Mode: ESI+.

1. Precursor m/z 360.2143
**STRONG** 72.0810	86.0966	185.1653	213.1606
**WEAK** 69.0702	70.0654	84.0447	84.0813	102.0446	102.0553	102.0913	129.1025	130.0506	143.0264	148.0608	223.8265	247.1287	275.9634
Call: Likely formula C16H29N3O6 ([M+H]+, ion C16H30N3O6+). Retention 3.0 min.
Possible structures for C16H29N3O6 [M+H]+ (probability): Ile-Val-Glu, CCC(C)C(N)C(=O)NC(C(=O)NC(CCC(=O)O)C(=O)O)C(C)C: 0.48; Leu-Val-Glu, CC(C)CC(N)C(=O)NC(C(=O)NC(CCC(=O)O)C(=O)O)C(C)C: 0.06; Val-Ile-Glu, CCC(C)C(NC(=O)C(N)C(C)C)C(=O)NC(CCC(=O)O)C(=O)O: 0.04; other: 0.42
Fragment ions: 247.1287 C10H19N2O5+; 213.1606 C11H21N2O2+; 185.1653 C10H21N2O+; 148.0608 C5H10NO4+; 86.0966 C5H12N+; 84.0447 C4H6NO+; 72.0810 C4H10N+; 69.0702 C5H9+

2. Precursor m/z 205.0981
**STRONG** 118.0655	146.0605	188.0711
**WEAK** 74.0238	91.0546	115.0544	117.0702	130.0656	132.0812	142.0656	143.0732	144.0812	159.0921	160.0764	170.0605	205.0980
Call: [M+H]+ of Tryptophan (C11H12N2O2); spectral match. c12ccccc1c(CC(N)C(=O)O)c[nH]2. Retention 3.0 min.
Fragment ions: 205.0980 C11H13N2O2+ (precursor); 188.0711 C11H10NO2+ (loss of NH3); 170.0605 C11H8NO+ (loss of H2O + NH3); 160.0764 C10H10NO+ (loss of CH3NO); 159.0921 C10H11N2+ tryptophan immonium; 146.0605 C9H8NO+ (loss of C2H5NO); 144.0812 C10H10N+ (loss of CH3NO2); 142.0656 C10H8N+ (loss of CH5NO2); 132.0812 C9H10N+ (piece *Cc1c[nH]c2ccccc12); 130.0656 C9H8N+ indolylmethyl (quinolinium); 118.0655 C8H8N+ (piece *c1c[nH]c2ccccc12); 117.0702 C9H9+ (loss of C2H4N2O2); 115.0544 C9H7+ (loss of C2H6N2O2); 91.0546 C7H7+; 74.0238 C2H4NO2+

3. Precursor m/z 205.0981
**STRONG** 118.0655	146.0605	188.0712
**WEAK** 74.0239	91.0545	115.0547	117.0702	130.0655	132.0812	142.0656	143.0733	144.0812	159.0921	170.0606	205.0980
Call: [M+H]+, C11H12N2O2, NC(Cc1c[nH]c2ccccc12)C(=O)O, Tryptophan [level 2]. Retention 3.0 min.
Fragment ions: 205.0980 C11H13N2O2+ (precursor); 188.0712 C11H10NO2+ (loss of NH3); 170.0606 C11H8NO+ (loss of H2O + NH3); 159.0921 C10H11N2+ tryptophan immonium; 146.0605 C9H8NO+ (loss of C2H5NO); 144.0812 C10H10N+ (loss of CH3NO2); 142.0656 C10H8N+ (loss of CH5NO2); 132.0812 C9H10N+ (piece *Cc1c[nH]c2ccccc12); 130.0655 C9H8N+ indolylmethyl (quinolinium); 118.0655 C8H8N+ (piece *c1c[nH]c2ccccc12); 117.0702 C9H9+ (loss of C2H4N2O2); 115.0547 C9H7+ (loss of C2H6N2O2); 91.0545 C7H7+; 74.0239 C2H4NO2+

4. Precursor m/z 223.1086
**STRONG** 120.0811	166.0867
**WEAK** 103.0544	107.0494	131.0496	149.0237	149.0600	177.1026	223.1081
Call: [M+H]+ of Glycyl-L-phenylalanine (C11H14N2O3); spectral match. NCC(=O)NC(Cc1ccccc1)C(=O)O Stereochemistry is not determined. Retention 3.1 min.
Fragment ions: 223.1081 C11H15N2O3+ (precursor); 177.1026 C10H13N2O+ (loss of CH2O2); 166.0867 C9H12NO2+ (piece *NC(Cc1ccccc1)C(=O)O); 149.0600 C9H9O2+ (piece *C(Cc1ccccc1)C(=O)O); 131.0496 C9H7O+ (loss of C2H8N2O2); 120.0811 C8H10N+ phenylalanine immonium; 103.0544 C8H7+

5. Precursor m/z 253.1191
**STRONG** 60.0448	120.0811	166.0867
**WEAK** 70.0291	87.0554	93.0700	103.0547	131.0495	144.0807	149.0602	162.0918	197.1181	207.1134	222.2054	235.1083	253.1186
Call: [M+H]+ of C12H16N2O4. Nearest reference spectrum Ser-phe, NC(CO)C(=O)NC(Cc1ccccc1)C(=O)O; the fit is partial, so an isomer is as likely. Retention 3.1 min.
Fragment ions: 253.1186 C12H17N2O4+ (precursor); 235.1083 C12H15N2O3+ (loss of H2O); 207.1134 C11H15N2O2+ (loss of CH2O2); 166.0867 C9H12NO2+ (loss of C3H5NO2); 162.0918 C10H12NO+ (loss of C2H5NO3); 149.0602 C9H9O2+; 144.0807 C10H10N+; 131.0495 C9H7O+; 120.0811 C8H10N+; 87.0554 C3H7N2O+; 60.0448 C2H6NO+

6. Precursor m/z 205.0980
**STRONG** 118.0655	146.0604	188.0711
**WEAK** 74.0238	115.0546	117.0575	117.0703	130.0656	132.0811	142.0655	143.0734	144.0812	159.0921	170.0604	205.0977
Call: [M+H]+ of Tryptophan (C11H12N2O2); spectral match. NC(Cc1c[nH]c2ccccc12)C(=O)O A positional isomer or stereoisomer could give the same spectrum. Retention 3.1 min.
Fragment ions: 205.0977 C11H13N2O2+ (precursor); 188.0711 C11H10NO2+ (loss of NH3); 170.0604 C11H8NO+ (loss of H2O + NH3); 159.0921 C10H11N2+ tryptophan immonium; 146.0604 C9H8NO+ (loss of C2H5NO); 144.0812 C10H10N+ (loss of CH3NO2); 142.0655 C10H8N+ (loss of CH5NO2); 132.0811 C9H10N+ (piece *Cc1c[nH]c2ccccc12); 130.0656 C9H8N+ indolylmethyl (quinolinium); 118.0655 C8H8N+ (piece *c1c[nH]c2ccccc12); 117.0703 C9H9+ (loss of C2H4N2O2); 115.0546 C9H7+ (loss of C2H6N2O2); 74.0238 C2H4NO2+

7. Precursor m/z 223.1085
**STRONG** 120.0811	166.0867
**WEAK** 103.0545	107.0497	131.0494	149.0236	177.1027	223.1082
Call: [M+H]+ of C11H14N2O3: Glycyl-phenylalanine, NCC(=O)NC(Cc1ccccc1)C(=O)O, or an isomer much like it. Retention 3.1 min.
Possible structures for C11H14N2O3 [M+H]+ (probability): Glycyl-phenylalanine, NCC(=O)NC(Cc1ccccc1)C(=O)O: 0.93; other: 0.07
Fragment ions: 223.1082 C11H15N2O3+ (precursor); 177.1027 C10H13N2O+ (loss of CH2O2); 166.0867 C9H12NO2+ (loss of C2H3NO); 120.0811 C8H10N+

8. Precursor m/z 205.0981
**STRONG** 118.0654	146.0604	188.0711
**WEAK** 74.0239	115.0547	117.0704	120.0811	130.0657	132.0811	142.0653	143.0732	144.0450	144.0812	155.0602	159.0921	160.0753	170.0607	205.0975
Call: Putatively Tryptophan (C11H12N2O2, [M+H]+): O=C(O)C(N)Cc1c[nH]c2ccccc12 Alternative with the same formula: O=C(O)CNCc1c[nH]c2ccccc12. Retention 3.2 min.
Fragment ions: 205.0975 C11H13N2O2+ (precursor); 188.0711 C11H10NO2+ (loss of NH3); 170.0607 C11H8NO+ (loss of H2O + NH3); 160.0753 C10H10NO+ (loss of CH3NO); 159.0921 C10H11N2+ (loss of CH2O2); 146.0604 C9H8NO+ (loss of C2H5NO); 144.0812 C10H10N+ (loss of CH3NO2); 142.0653 C10H8N+ (loss of CH5NO2); 132.0811 C9H10N+ (loss of C2H3NO2); 130.0657 C9H8N+ (loss of C2H5NO2); 118.0654 C8H8N+ (loss of C3H5NO2); 117.0704 C9H9+ (loss of C2H4N2O2); 115.0547 C9H7+ (loss of C2H6N2O2); 74.0239 C2H4NO2+

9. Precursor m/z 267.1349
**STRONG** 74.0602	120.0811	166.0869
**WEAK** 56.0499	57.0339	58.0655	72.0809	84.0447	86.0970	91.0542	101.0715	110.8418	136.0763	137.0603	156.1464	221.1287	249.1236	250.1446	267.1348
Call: C13H18N2O4, seen as [M+H]+. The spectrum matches H-Thr-Phe-OH, CC(O)C(N)C(=O)NC(Cc1ccccc1)C(=O)O (MSI level 2). Retention 3.2 min.
Fragment ions: 267.1348 C13H19N2O4+ (precursor); 249.1236 C13H17N2O3+ (loss of H2O); 221.1287 C12H17N2O2+ (loss of CH2O2); 166.0869 C9H12NO2+ (piece *NC(Cc1ccccc1)C(=O)O); 137.0603 C8H9O2+; 136.0763 C8H10NO+; 120.0811 C8H10N+ phenylalanine immonium; 101.0715 C4H9N2O+; 91.0542 C7H7+ benzyl/tropylium; 86.0970 C5H12N+; 84.0447 C4H6NO+; 74.0602 C3H8NO+; 72.0809 C4H10N+; 58.0655 C3H8N+; 57.0339 C3H5O+; 56.0499 C3H6N+

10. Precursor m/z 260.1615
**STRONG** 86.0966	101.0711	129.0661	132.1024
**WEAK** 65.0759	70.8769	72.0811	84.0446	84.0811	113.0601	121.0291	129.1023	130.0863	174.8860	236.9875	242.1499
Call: Likely formula C11H21N3O4 ([M+H]+, ion C11H22N3O4+). Class: Carboxylic acids and derivatives. Retention 3.2 min.
Fragment ions: 242.1499 C11H20N3O3+ (loss of H2O); 132.1024 C6H14NO2+; 130.0863 C6H12NO2+; 129.1023 C6H13N2O+; 129.0661 C5H9N2O2+; 121.0291 C7H5O2+; 113.0601 C6H9O2+; 101.0711 C4H9N2O+; 86.0966 C5H12N+; 84.0811 C5H10N+; 84.0446 C4H6NO+; 72.0811 C4H10N+

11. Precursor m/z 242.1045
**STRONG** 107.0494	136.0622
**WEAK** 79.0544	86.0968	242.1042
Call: Likely formula C12H11N5O ([M+H]+, ion C12H12N5O+). Retention 3.2 min.
Fragment ions: 242.1042 C12H12N5O+ (precursor); 136.0622 C5H6N5+; 107.0494 C7H7O+; 79.0544 C6H7+

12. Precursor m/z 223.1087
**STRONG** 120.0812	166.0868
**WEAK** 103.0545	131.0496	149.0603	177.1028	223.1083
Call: Putatively Glycyl-L-phenylalanine (C11H14N2O3, [M+H]+): NCC(=O)NC(Cc1ccccc1)C(=O)O A positional isomer or stereoisomer could give the same spectrum. Retention 3.2 min.
Fragment ions: 223.1083 C11H15N2O3+ (precursor); 177.1028 C10H13N2O+ (loss of CH2O2); 166.0868 C9H12NO2+ (piece *NC(Cc1ccccc1)C(=O)O); 149.0603 C9H9O2+ (piece *C(Cc1ccccc1)C(=O)O); 131.0496 C9H7O+ (loss of C2H8N2O2); 120.0812 C8H10N+ phenylalanine immonium; 103.0545 C8H7+

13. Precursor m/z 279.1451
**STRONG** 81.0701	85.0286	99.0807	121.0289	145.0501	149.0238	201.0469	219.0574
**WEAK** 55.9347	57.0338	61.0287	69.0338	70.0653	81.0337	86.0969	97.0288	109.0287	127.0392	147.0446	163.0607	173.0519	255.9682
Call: Likely formula C12H22O7 ([M+H]+, ion C12H23O7+). Retention 3.2 min.
Possible structures for C12H22O7 [M+H]+ (probability): OCC1OC(OC2CCC(O)CC2)C(O)C(O)C1O: 0.14; OCC1OC(OC2CCCCC2O)C(O)C(O)C1O (in silico): 0.09; other: 0.77
Fragment ions: 163.0607 C6H11O5+; 149.0238 C8H5O3+; 147.0446 C9H7O2+; 145.0501 C6H9O4+; 127.0392 C6H7O3+; 121.0289 C7H5O2+; 109.0287 C6H5O2+; 99.0807 C6H11O+; 97.0288 C5H5O2+; 85.0286 C4H5O2+; 81.0701 C6H9+; 81.0337 C5H5O+; 69.0338 C4H5O+; 61.0287 C2H5O2+; 57.0338 C3H5O+

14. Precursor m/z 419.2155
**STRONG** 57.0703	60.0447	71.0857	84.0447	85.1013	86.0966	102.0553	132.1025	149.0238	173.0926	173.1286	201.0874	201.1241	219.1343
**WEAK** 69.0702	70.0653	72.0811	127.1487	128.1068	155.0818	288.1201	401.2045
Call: Likely formula C17H30N4O8 ([M+H]+, ion C17H31N4O8+). Retention 3.2 min.
Fragment ions: 401.2045 C17H29N4O7+ (loss of H2O); 288.1201 C11H18N3O6+; 219.1343 C9H19N2O4+; 201.1241 C9H17N2O3+; 201.0874 C8H13N2O4+; 173.1286 C8H17N2O2+; 173.0926 C7H13N2O3+; 155.0818 C7H11N2O2+; 149.0238 C8H5O3+; 132.1025 C6H14NO2+; 128.1068 C7H14NO+; 127.1487 C9H19+; 102.0553 C4H8NO2+; 86.0966 C5H12N+; 85.1013 C6H13+; 84.0447 C4H6NO+; 72.0811 C4H10N+; 71.0857 C5H11+; 70.0653 C4H8N+; 69.0702 C5H9+; 60.0447 C2H6NO+; 57.0703 C4H9+

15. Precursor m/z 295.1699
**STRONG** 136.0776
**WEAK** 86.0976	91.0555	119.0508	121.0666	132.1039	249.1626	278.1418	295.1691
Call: Unknown. Retention 3.6 min.

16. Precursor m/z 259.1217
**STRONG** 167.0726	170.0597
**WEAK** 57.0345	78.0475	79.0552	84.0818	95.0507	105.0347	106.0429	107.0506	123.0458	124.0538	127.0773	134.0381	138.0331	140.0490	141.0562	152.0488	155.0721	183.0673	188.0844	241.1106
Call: Unknown. Retention 3.6 min.

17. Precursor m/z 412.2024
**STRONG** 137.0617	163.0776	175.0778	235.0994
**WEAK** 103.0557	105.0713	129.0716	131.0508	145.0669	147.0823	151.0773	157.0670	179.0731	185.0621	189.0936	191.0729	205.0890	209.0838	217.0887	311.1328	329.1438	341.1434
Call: No annotation. Retention 3.8 min.

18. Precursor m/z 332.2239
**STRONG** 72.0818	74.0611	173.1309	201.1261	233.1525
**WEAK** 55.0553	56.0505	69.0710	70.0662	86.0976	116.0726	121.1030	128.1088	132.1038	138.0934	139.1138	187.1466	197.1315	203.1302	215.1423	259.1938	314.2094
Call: Precursor ion composition C20H30NO3+; no structure assigned. Retention 3.9 min.
Fragment ions: 233.1525 C15H21O2+ (loss of C5H9NO); 215.1423 C15H19O+; 201.1261 C14H17O+; 86.0976 C5H12N+; 74.0611 C3H8NO+; 72.0818 C4H10N+; 70.0662 C4H8N+; 56.0505 C3H6N+; 55.0553 C4H7+

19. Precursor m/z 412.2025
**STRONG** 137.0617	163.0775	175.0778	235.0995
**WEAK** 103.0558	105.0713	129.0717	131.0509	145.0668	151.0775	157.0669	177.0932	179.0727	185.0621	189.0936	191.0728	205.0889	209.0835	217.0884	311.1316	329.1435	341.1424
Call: No confident match or formula. Retention 3.9 min.

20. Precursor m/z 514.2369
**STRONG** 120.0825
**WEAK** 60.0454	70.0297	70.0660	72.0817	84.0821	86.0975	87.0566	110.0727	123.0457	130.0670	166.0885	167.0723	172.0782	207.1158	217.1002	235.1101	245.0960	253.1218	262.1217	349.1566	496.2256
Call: Level 4: C25H29F2N7O3 | [M+H]+. Retention 4.0 min.
Fragment ions: 496.2256 C25H28F2N7O2+ (loss of H2O); 167.0723 C7H8FN4+; 166.0885 C6H13FNO3+; 130.0670 C6H9FNO+; 123.0457 C4H8FO3+; 120.0825 C5H11FNO+; 87.0566 C3H7N2O+; 86.0975 C5H12N+; 72.0817 C4H10N+; 70.0660 C4H8N+; 70.0297 C3H4NO+; 60.0454 C2H6NO+

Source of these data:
Sample origin: Mus musculus
MS platform: Q Exactive
Study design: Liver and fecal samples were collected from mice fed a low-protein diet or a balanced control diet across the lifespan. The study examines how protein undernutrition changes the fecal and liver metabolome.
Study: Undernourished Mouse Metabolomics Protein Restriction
